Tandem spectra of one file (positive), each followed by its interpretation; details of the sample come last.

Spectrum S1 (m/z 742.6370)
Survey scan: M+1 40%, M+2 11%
81.0705; 4 C6H9+ / 95.0860; 8 C7H11+ / 97.1016; 4 C7H13+ / 101.0411; 13
123.1171; 4 C9H15+ / 157.0668; 31 / 175.0772; 5 C11H11O2+ / 267.2679; 4
341.3047; 18 / 385.3136; 5 / 440.3409; 4 / 441.3387; 100 C29H45O3+
607.5654; 11 / 707.6013; 33 C47H79O4+ (H2O + NH3 lost)
What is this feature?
[M+NH4]+ of DG 18:0_26:6, C47H80O5 (rule-based lipid annotation). Elutes at 247 s. CE 25.

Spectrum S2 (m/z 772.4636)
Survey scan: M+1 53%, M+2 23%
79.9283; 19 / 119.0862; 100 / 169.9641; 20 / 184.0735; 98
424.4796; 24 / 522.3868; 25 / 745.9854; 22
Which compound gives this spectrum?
No confident match or formula. Elutes at 250 s. CE 25.

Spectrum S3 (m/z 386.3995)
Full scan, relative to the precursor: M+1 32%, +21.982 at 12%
96.0906; 8 / 111.1167; 12 C8H15+ / 140.9284; 10 / 338.3801; 14 C23H48N+ (CH4O2 lost)
368.3902; 100 C24H50NO+ (H2O lost) / 386.3994; 30 C24H52NO2+ precursor
What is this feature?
Ion formula C24H52NO2+; adduct and structure open. Elutes at 318 s. CE 25.

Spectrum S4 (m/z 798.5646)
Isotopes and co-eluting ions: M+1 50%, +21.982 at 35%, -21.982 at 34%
86.0971; 6 C5H12N+ / 184.0736; 100 C5H15NO4P+ / 615.4927; 4 / 798.5692; 6 C44H81NO9P+ precursor
Best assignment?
Lipid PC 36:4;O (C44H80NO9P, [M+H]+); chains and positions are not fixed. Elutes at 337 s. CE 25.

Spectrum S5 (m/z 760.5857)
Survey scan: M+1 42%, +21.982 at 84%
86.0972; 4 C5H12N+ / 184.0736; 100 C5H15NO4P+ / 254.1170; 3 / 512.8439; 3
What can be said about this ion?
Lipid PC 34:1 (C42H82NO8P, [M+H]+); chains and positions are not fixed. Elutes at 339 s. CE 25.

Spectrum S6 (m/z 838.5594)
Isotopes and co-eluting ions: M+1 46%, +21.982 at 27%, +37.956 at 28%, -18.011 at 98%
77.9687; 8 / 79.9418; 7 / 86.0970; 20 C5H12N+ / 146.9821; 20
184.0738; 100 C5H15NO4P+ / 380.9982; 10 / 567.4047; 10 C29H60O8P+ / 608.3943; 9 C30H59NO9P+
655.4907; 72 / 779.4827; 24 / 838.5492; 19
Identity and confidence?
Ion formula C46H81NO10P+; adduct and structure open. Elutes at 339 s. CE 25.

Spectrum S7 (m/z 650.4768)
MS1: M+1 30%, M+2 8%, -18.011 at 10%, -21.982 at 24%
82.9721; 3 / 105.8633; 3 / 151.1869; 3 / 184.0735; 100 C5H15NO4P+
215.0874; 4 C17H11+ / 389.4552; 4 / 401.1557; 3 / 434.1986; 3
616.9985; 3
Which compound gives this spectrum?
Level 3: PC 26:0 | C34H68NO8P | [M+H]+. Elutes at 347 s. CE 25.

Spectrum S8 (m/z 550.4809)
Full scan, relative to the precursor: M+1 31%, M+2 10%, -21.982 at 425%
81.0861; 6 / 190.2026; 7 / 244.2277; 46 C14H30NO2+ / 505.4889; 8
550.4814; 100 C32H65NNaO4+ precursor
Best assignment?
Ion formula C32H65NNaO4+; adduct and structure open. This ion alone may not settle the call. Elutes at 350 s. CE 25.

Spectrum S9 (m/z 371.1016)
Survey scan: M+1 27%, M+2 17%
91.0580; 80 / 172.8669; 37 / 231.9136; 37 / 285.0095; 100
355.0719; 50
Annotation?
No annotation. Elutes at 369 s. CE 25.

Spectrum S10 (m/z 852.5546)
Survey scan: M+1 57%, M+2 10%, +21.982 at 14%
86.0972; 5 C5H12N+ / 184.0735; 100 C5H15NO4P+ / 187.8116; 3 / 206.0715; 3
275.2119; 3 / 439.4446; 4 / 591.0182; 4 / 647.0378; 3
Annotation?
PC 42:11, C50H78NO8P, [M+H]+; phosphatidylcholine by its class-specific fragments. Elutes at 381 s. CE 25.

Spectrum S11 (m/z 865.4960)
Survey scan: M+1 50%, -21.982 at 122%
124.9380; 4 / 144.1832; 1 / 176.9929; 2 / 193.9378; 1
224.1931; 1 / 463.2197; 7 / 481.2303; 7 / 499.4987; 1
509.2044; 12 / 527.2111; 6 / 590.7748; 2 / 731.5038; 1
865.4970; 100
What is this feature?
No confident match or formula. Elutes at 394 s. CE 25.

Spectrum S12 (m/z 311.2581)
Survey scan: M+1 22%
81.0705; 21 C6H9+ / 95.0863; 20 C7H11+ / 97.1016; 17 C7H13+ / 116.8623; 14
123.1168; 16 C9H15+ / 135.1171; 16 C10H15+ / 153.8777; 14 / 213.0977; 13
293.2108; 20 / 311.2589; 100 C19H35O3+ precursor
What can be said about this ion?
Ion formula C19H35O3+; adduct and structure open. Elutes at 404 s. CE 25.
Structure candidates, most likely first: Avocadene 1-acetate, C=CCCCCCCCCCCCC(O)CC(O)COC(C)=O as [M+H-H2O]+, p=11%; 2-hydroxyheptadeca-3,16-dienyl acetate, C=CCCCCCCCCCCCC=CC(O)COC(C)=O as [M+H]+, p=6%; none of these, p=83%

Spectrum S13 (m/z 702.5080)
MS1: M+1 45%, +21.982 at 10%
86.0971; 8 C5H12N+ / 120.8641; 4 / 145.9359; 4 / 156.8667; 5
184.0735; 100 C5H15NO4P+ / 230.2783; 4 / 436.8683; 5 / 579.1757; 14
What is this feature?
PC 30:2, C38H72NO8P, [M+H]+; phosphatidylcholine by its class-specific fragments. Elutes at 409 s. CE 25.

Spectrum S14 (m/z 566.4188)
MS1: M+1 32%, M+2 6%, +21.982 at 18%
126.1347; 11 / 201.1077; 9 / 226.9509; 10 / 425.4000; 100 C27H53O3+
Identity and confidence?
Ion formula C29H61NO7P+; adduct and structure open. Elutes at 413 s. CE 25.

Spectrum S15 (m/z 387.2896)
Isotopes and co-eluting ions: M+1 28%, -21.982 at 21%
79.0550; 36 C6H7+ / 81.0702; 75 C6H9+ / 93.0705; 64 C7H9+ / 107.0862; 38 C8H11+
365.6790; 30 / 387.2898; 100 C25H39O3+ precursor
Identity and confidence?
Ion formula C25H39O3+; adduct and structure open. Elutes at 414 s. CE 25.

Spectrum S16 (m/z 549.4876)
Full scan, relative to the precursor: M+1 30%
83.0861; 20 C6H11+ / 85.1020; 24 C6H13+ / 95.0858; 51 C7H11+ / 97.1015; 29 C7H13+
109.1016; 20 C8H13+ / 121.1017; 21 C9H13+ / 123.1178; 25 C9H15+ / 205.2544; 18
256.1973; 18 / 549.4885; 100 C35H65O4+ precursor
Which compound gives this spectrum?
Best ion formula, uncertain: C35H65O4+. Elutes at 419 s. CE 25.

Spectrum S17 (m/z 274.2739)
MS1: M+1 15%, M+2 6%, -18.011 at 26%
106.0863; 2 C4H12NO2+ / 137.0493; 2 / 140.9769; 2 / 256.2641; 2 C16H34NO+ (H2O lost)
274.2741; 100 C16H36NO2+ precursor
Annotation?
Ion formula C16H36NO2+; adduct and structure open. Elutes at 420 s. CE 25.
Structure candidates, most likely first: Palmitic acid, CCCCCCCCCCCCCCCC(=O)O as [M+NH4]+, p=30%; Lauryldiethanolamine, CCCCCCCCCCCCN(CCO)CCO as [M+H]+, p=8%; none of these, p=62%

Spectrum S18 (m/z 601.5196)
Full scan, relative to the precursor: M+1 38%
79.0548; 10 C6H7+ / 81.0706; 48 C6H9+ / 83.0862; 22 C6H11+ / 93.0706; 10 C7H9+
95.0861; 39 C7H11+ / 97.1016; 19 C7H13+ / 107.0861; 8 C8H11+ / 109.1014; 21 C8H13+
121.1015; 17 C9H13+ / 123.1170; 20 C9H15+ / 135.1170; 14 C10H15+ / 137.1328; 10 C10H17+
149.1330; 12 C11H17+ / 601.5190; 100 C39H69O4+ precursor
Which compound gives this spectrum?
Ion formula C39H69O4+; adduct and structure open. Elutes at 444 s. CE 25.

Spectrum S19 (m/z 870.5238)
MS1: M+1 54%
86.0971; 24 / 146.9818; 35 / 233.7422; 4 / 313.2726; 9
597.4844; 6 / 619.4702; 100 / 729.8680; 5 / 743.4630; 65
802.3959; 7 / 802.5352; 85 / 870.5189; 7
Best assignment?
No annotation. Elutes at 459 s. CE 25.

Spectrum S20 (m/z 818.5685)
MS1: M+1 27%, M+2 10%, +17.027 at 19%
86.0972; 13 C5H12N+ / 162.9557; 12 / 184.0735; 100 C5H15NO4P+ / 579.0765; 4
579.1748; 5 / 759.4296; 7
Best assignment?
Ion formula C47H81NO8P+; adduct and structure open. Class: Glycerophospholipids. Elutes at 461 s. CE 25.

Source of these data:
MS platform: Thermo Q Exactive Orbitrap
Method: positive ion mode
Run type: pooled QC
Sample: chromatography: Reversed phase; ACQUITY UPLC CSH C18 (150 x 2.1mm,1.7um); sample source: Renal cancer cells (RCC4) Factor Value[Ion
Dataset: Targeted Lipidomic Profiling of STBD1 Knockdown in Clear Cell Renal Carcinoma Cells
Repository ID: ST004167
